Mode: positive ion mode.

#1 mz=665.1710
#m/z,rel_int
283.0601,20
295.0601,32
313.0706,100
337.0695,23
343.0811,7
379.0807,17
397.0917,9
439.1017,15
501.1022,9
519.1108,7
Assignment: Ion C30H33O17+, likely [M+H]+ of C30H32O17; structure open. Estimated probability 0.99. Eluted at 4.9 min.
Peak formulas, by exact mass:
283.0601 C16H11O5+
295.0601 C17H11O5+
313.0706 C17H13O6+
337.0695 C19H13O6+
343.0811 C18H15O7+
379.0807 C21H15O7+
397.0917 C21H17O8+
439.1017 C23H19O9+
501.1022 C24H21O12+ (loss of C6H12O5)
519.1108 C24H23O13+ (loss of C6H10O4)

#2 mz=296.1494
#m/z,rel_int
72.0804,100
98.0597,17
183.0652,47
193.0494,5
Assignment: Composition C15H22NO5+; not identified further. Estimated probability 0.98. Eluted at 5.3 min.
Peak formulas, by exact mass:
72.0804 C4H10N+
98.0597 C5H8NO+ (loss of C10H14O4)
183.0652 C9H11O4+ (loss of C6H11NO)
193.0494 C10H9O4+ (loss of C5H13NO)

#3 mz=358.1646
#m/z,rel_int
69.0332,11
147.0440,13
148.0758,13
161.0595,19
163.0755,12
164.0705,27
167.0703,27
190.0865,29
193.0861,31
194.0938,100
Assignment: Composition C20H24NO5+; not identified further. Estimated probability 0.94. Eluted at 5.4 min.
Peak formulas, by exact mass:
69.0332 C4H5O+
147.0440 C9H7O2+
148.0758 C9H10NO+
161.0595 C10H9O2+ (loss of C10H15NO3)
163.0755 C10H11O2+ (loss of C10H13NO3)
164.0705 C9H10NO2+ (loss of C11H14O3)
167.0703 C9H11O3+ (loss of C11H13NO2)
190.0865 C11H12NO2+ (loss of C9H12O3)
193.0861 C11H13O3+ (loss of C9H11NO2)
194.0938 C11H14O3+•

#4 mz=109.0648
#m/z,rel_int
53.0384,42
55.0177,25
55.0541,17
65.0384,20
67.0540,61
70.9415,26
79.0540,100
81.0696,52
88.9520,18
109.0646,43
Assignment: Composition C7H9O+; not identified further. Estimated probability 1.00. Eluted at 5.0 min.
Peak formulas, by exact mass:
53.0384 C4H5+ (loss of C3H4O)
55.0177 C3H3O+ (loss of C4H6)
55.0541 C4H7+ (loss of C3H2O)
65.0384 C5H5+ (loss of C2H4O)
67.0540 C5H7+ (loss of C2H2O)
79.0540 C6H7+ (loss of CH2O)
81.0696 C6H9+ (loss of CO)
109.0646 C7H9O+ precursor

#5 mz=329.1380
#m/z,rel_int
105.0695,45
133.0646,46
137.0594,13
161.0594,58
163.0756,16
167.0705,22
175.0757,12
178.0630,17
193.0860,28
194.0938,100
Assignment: Composition C19H21O5+; not identified further. Estimated probability 1.00. Eluted at 5.1 min.
Peak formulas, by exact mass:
105.0695 C8H9+
133.0646 C9H9O+ (loss of C10H12O4)
137.0594 C8H9O2+ (loss of C11H12O3)
161.0594 C10H9O2+ (loss of C9H12O3)
163.0756 C10H11O2+ (loss of C9H10O3)
167.0705 C9H11O3+ (loss of C10H10O2)
175.0757 C11H11O2+ (loss of C8H10O3)
178.0630 C10H10O3+•
193.0860 C11H13O3+ (loss of C8H8O2)
194.0938 C11H14O3+•

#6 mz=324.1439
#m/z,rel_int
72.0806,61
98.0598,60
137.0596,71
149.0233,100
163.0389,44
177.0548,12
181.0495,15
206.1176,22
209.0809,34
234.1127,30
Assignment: Ion C16H22NO6+, likely [M+H]+ of C16H21NO6; structure open. Estimated probability 0.92. Eluted at 5.6 min.
Peak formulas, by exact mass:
72.0806 C4H10N+
98.0598 C5H8NO+
137.0596 C8H9O2+ (loss of C8H13NO4)
149.0233 C8H5O3+ (loss of C8H17NO3)
163.0389 C9H7O3+ (loss of C7H15NO3)
177.0548 C10H9O3+ (loss of C6H13NO3)
181.0495 C9H9O4+ (loss of C7H13NO2)
206.1176 C12H16NO2+ (loss of C4H6O4)
209.0809 C11H13O4+ (loss of C5H9NO2)
234.1127 C13H16NO3+ (loss of C3H6O3)

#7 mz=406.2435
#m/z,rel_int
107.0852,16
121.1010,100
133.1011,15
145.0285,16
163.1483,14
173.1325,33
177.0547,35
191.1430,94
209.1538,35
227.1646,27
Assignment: Ion C19H36NO8+, likely [M+NH4]+ of C19H32O8; structure open. Estimated probability 0.95. Eluted at 4.9 min.
Peak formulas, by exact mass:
107.0852 C8H11+
121.1010 C9H13+
133.1011 C10H13+
145.0285 C9H5O2+
163.1483 C12H19+
173.1325 C13H17+
177.0547 C10H9O3+
191.1430 C13H19O+
209.1538 C13H21O2+ (loss of C6H15NO6)
227.1646 C13H23O3+ (loss of C6H13NO5)

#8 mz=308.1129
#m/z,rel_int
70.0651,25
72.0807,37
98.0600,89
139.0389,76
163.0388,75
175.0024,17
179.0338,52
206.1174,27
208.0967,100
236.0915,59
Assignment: Ion C15H18NO6+, likely [M+H]+ of C15H17NO6; structure open. Estimated probability 0.84. Eluted at 5.3 min.
Peak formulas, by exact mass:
70.0651 C4H8N+
72.0807 C4H10N+
98.0600 C5H8NO+
139.0389 C7H7O3+ (loss of C8H11NO3)
163.0388 C9H7O3+ (loss of C6H11NO3)
179.0338 C9H7O4+ (loss of C6H11NO2)
206.1174 C12H16NO2+ (loss of C3H2O4)
208.0967 C11H14NO3+ (loss of C4H4O3)
236.0915 C12H14NO4+ (loss of C3H4O2)

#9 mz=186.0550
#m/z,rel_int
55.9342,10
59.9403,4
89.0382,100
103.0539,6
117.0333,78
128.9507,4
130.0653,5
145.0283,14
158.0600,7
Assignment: Composition C11H8NO2+; not identified further. Estimated probability 0.99. Eluted at 4.9 min.
Peak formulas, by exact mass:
89.0382 C7H5+ (loss of C4H3NO2)
103.0539 C8H7+ (loss of C3HNO2)
117.0333 C8H5O+ (loss of C3H3NO)
130.0653 C9H8N+ (loss of C2O2)
145.0283 C9H5O2+ (loss of C2H3N)
158.0600 C10H8NO+ (loss of CO)

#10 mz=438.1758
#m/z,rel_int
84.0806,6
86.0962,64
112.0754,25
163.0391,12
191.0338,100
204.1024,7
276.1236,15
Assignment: Ion C21H28NO9+, likely [M+H]+ of C21H27NO9; structure open. Estimated probability 0.98. Eluted at 5.4 min.
Ranked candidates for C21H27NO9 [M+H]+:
O=C(C=Cc1cc2c(cc1OC1OC(CO)C(O)C(O)C1O)OCO2)N1CCCCC1 (in silico) (17%)
something else (83%)
Peak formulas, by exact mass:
84.0806 C5H10N+
86.0962 C5H12N+
112.0754 C6H10NO+
163.0391 C9H7O3+
191.0338 C10H7O4+
204.1024 C12H14NO2+

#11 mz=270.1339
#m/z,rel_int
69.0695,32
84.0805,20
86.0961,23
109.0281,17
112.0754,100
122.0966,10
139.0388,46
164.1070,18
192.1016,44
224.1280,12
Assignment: Ion C13H20NO5+, likely [M+H]+ of C13H19NO5; structure open. Estimated probability 0.94. Eluted at 5.5 min.
Peak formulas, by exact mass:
69.0695 C5H9+
84.0805 C5H10N+ (loss of C8H10O5)
86.0961 C5H12N+ (loss of C8H8O5)
109.0281 C6H5O2+ (loss of C7H15NO3)
112.0754 C6H10NO+ (loss of C7H10O4)
122.0966 C8H12N+ (loss of C5H8O5)
139.0388 C7H7O3+ (loss of C6H13NO2)
164.1070 C10H14NO+ (loss of C3H6O4)
192.1016 C11H14NO2+ (loss of C2H6O3)
224.1280 C12H18NO3+ (loss of CH2O2)

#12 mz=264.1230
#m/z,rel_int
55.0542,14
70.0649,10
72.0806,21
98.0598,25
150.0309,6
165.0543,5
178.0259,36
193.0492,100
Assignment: Ion C14H18NO4+, likely [M+H]+ of C14H17NO4; structure open. Likely class: Cinnamic acids and derivatives. Estimated probability 0.99. Eluted at 5.5 min.
Peak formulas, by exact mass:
55.0542 C4H7+
70.0649 C4H8N+ (loss of C10H10O4)
72.0806 C4H10N+ (loss of C10H8O4)
98.0598 C5H8NO+ (loss of C9H10O3)
165.0543 C9H9O3+ (loss of C5H9NO)
178.0259 C9H6O4+•
193.0492 C10H9O4+ (loss of C4H9N)

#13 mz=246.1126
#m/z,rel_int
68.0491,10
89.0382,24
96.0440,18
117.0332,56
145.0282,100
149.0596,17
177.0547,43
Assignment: Composition C14H16NO3+; not identified further. Likely class: Cinnamic acids and derivatives. Estimated probability 1.00. Eluted at 4.9 min.
Peak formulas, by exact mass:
68.0491 C4H6N+ (loss of C10H10O3)
89.0382 C7H5+ (loss of C7H11NO3)
96.0440 C5H6NO+ (loss of C9H10O2)
117.0332 C8H5O+ (loss of C6H11NO2)
145.0282 C9H5O2+ (loss of C5H11NO)
149.0596 C9H9O2+ (loss of C5H7NO)
177.0547 C10H9O3+ (loss of C4H7N)

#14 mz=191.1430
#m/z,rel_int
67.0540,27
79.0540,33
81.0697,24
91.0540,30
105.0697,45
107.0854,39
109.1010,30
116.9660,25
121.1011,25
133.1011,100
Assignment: Composition C13H19O+; not identified further. Estimated probability 1.00. Eluted at 5.0 min.
Peak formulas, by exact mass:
67.0540 C5H7+ (loss of C8H12O)
79.0540 C6H7+ (loss of C7H12O)
81.0697 C6H9+ (loss of C7H10O)
91.0540 C7H7+ (loss of C6H12O)
105.0697 C8H9+ (loss of C5H10O)
107.0854 C8H11+ (loss of C5H8O)
109.1010 C8H13+ (loss of C5H6O)
121.1011 C9H13+ (loss of C4H6O)
133.1011 C10H13+ (loss of C3H6O)

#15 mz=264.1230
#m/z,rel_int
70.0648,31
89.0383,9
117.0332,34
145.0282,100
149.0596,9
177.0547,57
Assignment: Composition C14H18NO4+; not identified further. Estimated probability 1.00. Eluted at 4.9 min.
Peak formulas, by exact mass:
70.0648 C4H8N+ (loss of C10H10O4)
89.0383 C7H5+ (loss of C7H13NO4)
117.0332 C8H5O+ (loss of C6H13NO3)
145.0282 C9H5O2+ (loss of C5H13NO2)
149.0596 C9H9O2+ (loss of C5H9NO2)
177.0547 C10H9O3+ (loss of C4H9NO)

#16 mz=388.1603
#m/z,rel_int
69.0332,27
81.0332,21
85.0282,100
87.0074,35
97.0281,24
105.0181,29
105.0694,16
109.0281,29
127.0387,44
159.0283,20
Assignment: Ion C17H26NO9+, likely [M+NH4]+ of C17H22O9; structure open. Estimated probability 0.96. Eluted at 5.4 min.
Ranked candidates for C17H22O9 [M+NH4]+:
O=C(O)CC(=O)OCC1OC(OCCc2ccccc2)C(O)C(O)C1O (in silico) (15%)
something else (85%)
Peak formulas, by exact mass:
69.0332 C4H5O+
81.0332 C5H5O+
85.0282 C4H5O2+
87.0074 C3H3O3+
97.0281 C5H5O2+
105.0181 C3H5O4+
105.0694 C8H9+
109.0281 C6H5O2+
127.0387 C6H7O3+
159.0283 C6H7O5+

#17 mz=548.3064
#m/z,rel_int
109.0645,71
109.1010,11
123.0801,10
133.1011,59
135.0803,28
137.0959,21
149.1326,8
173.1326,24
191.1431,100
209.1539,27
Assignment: Ion C26H46NO11+, likely [M+NH4]+ of C26H42O11; structure open. Estimated probability 0.93. Eluted at 5.0 min.
Peak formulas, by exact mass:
109.0645 C7H9O+
109.1010 C8H13+
123.0801 C8H11O+
133.1011 C10H13+
135.0803 C9H11O+
137.0959 C9H13O+
149.1326 C11H17+
173.1326 C13H17+
191.1431 C13H19O+
209.1539 C13H21O2+

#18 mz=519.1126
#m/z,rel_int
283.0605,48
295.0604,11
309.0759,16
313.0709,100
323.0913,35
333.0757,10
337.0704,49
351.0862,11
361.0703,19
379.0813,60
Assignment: Ion C24H23O13+, likely [M+H]+ of C24H22O13; structure open. Estimated probability 0.96. Eluted at 5.2 min.
Peak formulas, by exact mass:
283.0605 C16H11O5+
295.0604 C17H11O5+
309.0759 C18H13O5+
313.0709 C17H13O6+
323.0913 C19H15O5+ (loss of C5H8O8)
333.0757 C20H13O5+ (loss of C4H10O8)
337.0704 C19H13O6+ (loss of C5H10O7)
351.0862 C20H15O6+ (loss of C4H8O7)
361.0703 C21H13O6+ (loss of C3H10O7)
379.0813 C21H15O7+ (loss of C3H8O6)

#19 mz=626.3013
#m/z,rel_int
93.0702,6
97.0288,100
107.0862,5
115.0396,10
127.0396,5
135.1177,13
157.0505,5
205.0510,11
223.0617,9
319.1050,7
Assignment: Ion C27H48NO15+, likely [M+NH4]+ of C27H44O15; structure open. Estimated probability 0.99. Eluted at 5.2 min.
Peak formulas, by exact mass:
93.0702 C7H9+
97.0288 C5H5O2+
107.0862 C8H11+
115.0396 C5H7O3+
127.0396 C6H7O3+

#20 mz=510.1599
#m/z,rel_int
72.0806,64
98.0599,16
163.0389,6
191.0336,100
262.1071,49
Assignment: Composition C23H28NO12+; not identified further. Estimated probability 0.96. Eluted at 5.2 min.
Peak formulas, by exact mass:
72.0806 C4H10N+
98.0599 C5H8NO+
163.0389 C9H7O3+
191.0336 C10H7O4+
262.1071 C14H16NO4+

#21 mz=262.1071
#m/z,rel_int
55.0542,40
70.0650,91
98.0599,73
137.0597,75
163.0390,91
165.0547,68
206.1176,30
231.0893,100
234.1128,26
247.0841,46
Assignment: Composition C14H16NO4+; not identified further. Estimated probability 1.00. Eluted at 5.6 min.
Peak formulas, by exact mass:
55.0542 C4H7+
70.0650 C4H8N+ (loss of C10H8O4)
98.0599 C5H8NO+ (loss of C9H8O3)
137.0597 C8H9O2+ (loss of C6H7NO2)
163.0390 C9H7O3+ (loss of C5H9NO)
165.0547 C9H9O3+ (loss of C5H7NO)
206.1176 C12H16NO2+ (loss of C2O2)
231.0893 C13H13NO3+•
234.1128 C13H16NO3+ (loss of CO)
247.0841 C13H13NO4+•

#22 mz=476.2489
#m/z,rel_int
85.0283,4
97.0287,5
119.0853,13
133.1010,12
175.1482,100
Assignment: Ion C22H38NO10+, likely [M+NH4]+ of C22H34O10; structure open. Estimated probability 0.96. Eluted at 5.6 min.
Peak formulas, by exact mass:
85.0283 C4H5O2+
97.0287 C5H5O2+
119.0853 C9H11+
133.1010 C10H13+
175.1482 C13H19+

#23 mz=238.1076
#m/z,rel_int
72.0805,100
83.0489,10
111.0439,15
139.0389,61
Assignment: Composition C12H16NO4+; not identified further. Estimated probability 0.95. Eluted at 5.5 min.
Peak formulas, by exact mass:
72.0805 C4H10N+ (loss of C8H6O4)
83.0489 C5H7O+ (loss of C7H9NO3)
111.0439 C6H7O2+ (loss of C6H9NO2)
139.0389 C7H7O3+ (loss of C5H9NO)

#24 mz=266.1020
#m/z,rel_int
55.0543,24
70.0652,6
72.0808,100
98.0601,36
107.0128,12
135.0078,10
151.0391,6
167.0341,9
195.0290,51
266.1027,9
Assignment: Ion C13H16NO5+, likely [M+H]+ of C13H15NO5; structure open. Estimated probability 0.96. Eluted at 5.6 min.
Peak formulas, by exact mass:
55.0543 C4H7+
70.0652 C4H8N+ (loss of C9H8O5)
72.0808 C4H10N+ (loss of C9H6O5)
98.0601 C5H8NO+ (loss of C8H8O4)
151.0391 C8H7O3+ (loss of C5H9NO2)
167.0341 C8H7O4+ (loss of C5H9NO)
195.0290 C9H7O5+ (loss of C4H9N)
266.1027 C13H16NO5+ precursor

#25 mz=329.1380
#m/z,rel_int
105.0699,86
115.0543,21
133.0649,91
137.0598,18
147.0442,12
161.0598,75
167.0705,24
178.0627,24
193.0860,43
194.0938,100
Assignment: Composition C19H21O5+; not identified further. Estimated probability 1.00. Eluted at 5.6 min.
Peak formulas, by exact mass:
105.0699 C8H9+
115.0543 C9H7+
133.0649 C9H9O+ (loss of C10H12O4)
137.0598 C8H9O2+ (loss of C11H12O3)
147.0442 C9H7O2+ (loss of C10H14O3)
161.0598 C10H9O2+ (loss of C9H12O3)
167.0705 C9H11O3+ (loss of C10H10O2)
178.0627 C10H10O3+•
193.0860 C11H13O3+ (loss of C8H8O2)
194.0938 C11H14O3+•

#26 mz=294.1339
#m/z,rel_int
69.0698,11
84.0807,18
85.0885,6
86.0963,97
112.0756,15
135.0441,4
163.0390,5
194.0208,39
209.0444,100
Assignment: Composition C15H20NO5+; not identified further. Estimated probability 0.96. Eluted at 5.1 min.
Peak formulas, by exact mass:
69.0698 C5H9+
84.0807 C5H10N+
86.0963 C5H12N+
112.0756 C6H10NO+ (loss of C9H10O4)
135.0441 C8H7O2+ (loss of C7H13NO3)
163.0390 C9H7O3+ (loss of C6H13NO2)
194.0208 C9H6O5+•
209.0444 C10H9O5+ (loss of C5H11N)

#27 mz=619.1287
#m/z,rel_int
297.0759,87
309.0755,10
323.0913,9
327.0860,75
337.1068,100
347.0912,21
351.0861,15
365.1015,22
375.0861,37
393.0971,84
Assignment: Best ion formula, uncertain: C28H27O16+. Estimated probability 0.71. Eluted at 5.6 min.
Peak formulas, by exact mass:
297.0759 C17H13O5+
309.0755 C18H13O5+
323.0913 C19H15O5+
327.0860 C18H15O6+
337.1068 C20H17O5+
347.0912 C21H15O5+
351.0861 C20H15O6+
365.1015 C21H17O6+
375.0861 C22H15O6+
393.0971 C22H17O7+

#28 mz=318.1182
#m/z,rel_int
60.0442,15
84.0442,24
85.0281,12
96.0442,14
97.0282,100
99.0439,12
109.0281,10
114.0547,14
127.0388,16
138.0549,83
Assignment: Composition C13H20NO8+; not identified further. Estimated probability 0.99. Eluted at 5.2 min.
Peak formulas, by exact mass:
60.0442 C2H6NO+
84.0442 C4H6NO+
85.0281 C4H5O2+
96.0442 C5H6NO+
97.0282 C5H5O2+
99.0439 C5H7O2+
109.0281 C6H5O2+
114.0547 C5H8NO2+
127.0388 C6H7O3+ (loss of C7H13NO5)
138.0549 C7H8NO2+ (loss of C6H12O6)

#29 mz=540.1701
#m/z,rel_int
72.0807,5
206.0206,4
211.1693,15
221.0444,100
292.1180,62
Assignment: Composition C24H30NO13+; not identified further. Estimated probability 0.96. Eluted at 5.2 min.
Peak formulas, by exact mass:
72.0807 C4H10N+
211.1693 C13H23O2+
221.0444 C11H9O5+
292.1180 C15H18NO5+

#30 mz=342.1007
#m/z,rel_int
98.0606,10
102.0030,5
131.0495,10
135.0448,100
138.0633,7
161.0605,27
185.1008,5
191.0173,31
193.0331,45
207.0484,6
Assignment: No confident match or formula. Eluted at 5.1 min.

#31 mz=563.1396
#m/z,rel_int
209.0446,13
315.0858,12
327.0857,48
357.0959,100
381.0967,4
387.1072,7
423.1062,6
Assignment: Ion C26H27O14+, likely [M+H]+ of C26H26O14; structure open. Estimated probability 0.98. Eluted at 5.5 min.
Peak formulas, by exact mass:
209.0446 C10H9O5+
315.0858 C17H15O6+
327.0857 C18H15O6+
357.0959 C19H17O7+
381.0967 C21H17O7+ (loss of C5H10O7)
387.1072 C20H19O8+ (loss of C6H8O6)
423.1062 C23H19O8+ (loss of C3H8O6)

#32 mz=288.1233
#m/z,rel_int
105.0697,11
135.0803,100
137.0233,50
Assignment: Composition C16H18NO4+; not identified further. Estimated probability 1.00. Eluted at 5.0 min.
Peak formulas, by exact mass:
105.0697 C8H9+ (loss of C8H9NO4)
135.0803 C9H11O+ (loss of C7H7NO3)
137.0233 C7H5O3+ (loss of C9H13NO)

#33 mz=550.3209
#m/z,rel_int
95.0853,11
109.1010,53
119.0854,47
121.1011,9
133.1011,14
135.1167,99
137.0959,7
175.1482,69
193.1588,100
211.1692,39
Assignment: Ion C26H48NO11+, likely [M+NH4]+ of C26H44O11; structure open. Likely class: Fatty Acyls. Estimated probability 0.92. Eluted at 5.2 min.
Peak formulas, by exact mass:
95.0853 C7H11+
109.1010 C8H13+
119.0854 C9H11+
121.1011 C9H13+
133.1011 C10H13+
135.1167 C10H15+
137.0959 C9H13O+
175.1482 C13H19+
193.1588 C13H21O+
211.1692 C13H23O2+

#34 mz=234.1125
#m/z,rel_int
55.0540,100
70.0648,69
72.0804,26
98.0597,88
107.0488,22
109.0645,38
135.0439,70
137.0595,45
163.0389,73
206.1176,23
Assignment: Composition C13H16NO3+; not identified further. Estimated probability 1.00. Eluted at 5.5 min.
Peak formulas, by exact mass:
55.0540 C4H7+ (loss of C9H9NO3)
70.0648 C4H8N+ (loss of C9H8O3)
72.0804 C4H10N+ (loss of C9H6O3)
98.0597 C5H8NO+ (loss of C8H8O2)
107.0488 C7H7O+ (loss of C6H9NO2)
109.0645 C7H9O+ (loss of C6H7NO2)
135.0439 C8H7O2+ (loss of C5H9NO)
137.0595 C8H9O2+ (loss of C5H7NO)
163.0389 C9H7O3+ (loss of C4H9N)
206.1176 C12H16NO2+ (loss of CO)

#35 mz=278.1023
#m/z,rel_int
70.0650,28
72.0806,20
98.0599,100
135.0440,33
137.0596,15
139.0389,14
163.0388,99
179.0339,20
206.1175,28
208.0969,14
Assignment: Composition C14H16NO5+; not identified further. Estimated probability 1.00. Eluted at 5.3 min.
Peak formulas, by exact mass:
70.0650 C4H8N+
72.0806 C4H10N+
98.0599 C5H8NO+ (loss of C9H8O4)
135.0440 C8H7O2+ (loss of C6H9NO3)
137.0596 C8H9O2+ (loss of C6H7NO3)
139.0389 C7H7O3+ (loss of C7H9NO2)
163.0388 C9H7O3+ (loss of C5H9NO2)
179.0339 C9H7O4+ (loss of C5H9NO)
206.1175 C12H16NO2+ (loss of C2O3)
208.0969 C11H14NO3+ (loss of C3H2O2)

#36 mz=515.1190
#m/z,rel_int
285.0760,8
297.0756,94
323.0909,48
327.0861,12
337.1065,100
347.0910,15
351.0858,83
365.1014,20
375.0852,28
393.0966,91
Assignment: Best ion formula, uncertain: C25H23O12+. Estimated probability 0.80. Eluted at 5.2 min.
Peak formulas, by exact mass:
285.0760 C16H13O5+
297.0756 C17H13O5+
323.0909 C19H15O5+ (loss of C6H8O7)
327.0861 C18H15O6+ (loss of C7H8O6)
337.1065 C20H17O5+ (loss of C5H6O7)
347.0910 C21H15O5+ (loss of C4H8O7)
351.0858 C20H15O6+ (loss of C5H8O6)
365.1014 C21H17O6+ (loss of C4H6O6)
375.0852 C22H15O6+ (loss of C3H8O6)
393.0966 C22H17O7+ (loss of C3H6O5)

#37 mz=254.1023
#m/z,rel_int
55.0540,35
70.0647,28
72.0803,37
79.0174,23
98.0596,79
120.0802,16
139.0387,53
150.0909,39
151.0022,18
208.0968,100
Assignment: Ion C12H16NO5+, likely [M+H]+ of C12H15NO5; structure open. Estimated probability 0.97. Eluted at 5.4 min.
Peak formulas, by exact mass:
55.0540 C4H7+ (loss of C8H9NO5)
70.0647 C4H8N+ (loss of C8H8O5)
72.0803 C4H10N+ (loss of C8H6O5)
79.0174 C5H3O+ (loss of C7H13NO4)
98.0596 C5H8NO+ (loss of C7H8O4)
120.0802 C8H10N+ (loss of C4H6O5)
139.0387 C7H7O3+ (loss of C5H9NO2)
150.0909 C9H12NO+ (loss of C3H4O4)
208.0968 C11H14NO3+ (loss of CH2O2)

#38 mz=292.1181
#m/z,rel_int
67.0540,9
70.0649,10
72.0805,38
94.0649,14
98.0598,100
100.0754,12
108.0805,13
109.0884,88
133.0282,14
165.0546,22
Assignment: Ion C15H18NO5+, likely [M+H]+ of C15H17NO5; structure open. Estimated probability 0.79. Eluted at 5.5 min.
Peak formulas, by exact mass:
67.0540 C5H7+
70.0649 C4H8N+
72.0805 C4H10N+
94.0649 C6H8N+ (loss of C9H10O5)
98.0598 C5H8NO+ (loss of C10H10O4)
100.0754 C5H10NO+ (loss of C10H8O4)
108.0805 C7H10N+ (loss of C8H8O5)
133.0282 C8H5O2+ (loss of C7H13NO3)
165.0546 C9H9O3+ (loss of C6H9NO2)

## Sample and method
Source: Piper
Acquired on: Orbitrap ID-X
Preparation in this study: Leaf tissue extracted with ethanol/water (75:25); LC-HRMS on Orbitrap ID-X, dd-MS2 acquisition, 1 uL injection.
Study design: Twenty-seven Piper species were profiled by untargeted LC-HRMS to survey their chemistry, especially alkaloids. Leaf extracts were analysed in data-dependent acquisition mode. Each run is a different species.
Method: LC-HRMS Orbitrap ID-X, dd-MS2, 1 uL injection
Material: leaf
Extract: ethanol/water 75:25
Data set: Piper Plants LC-HRMS Screening
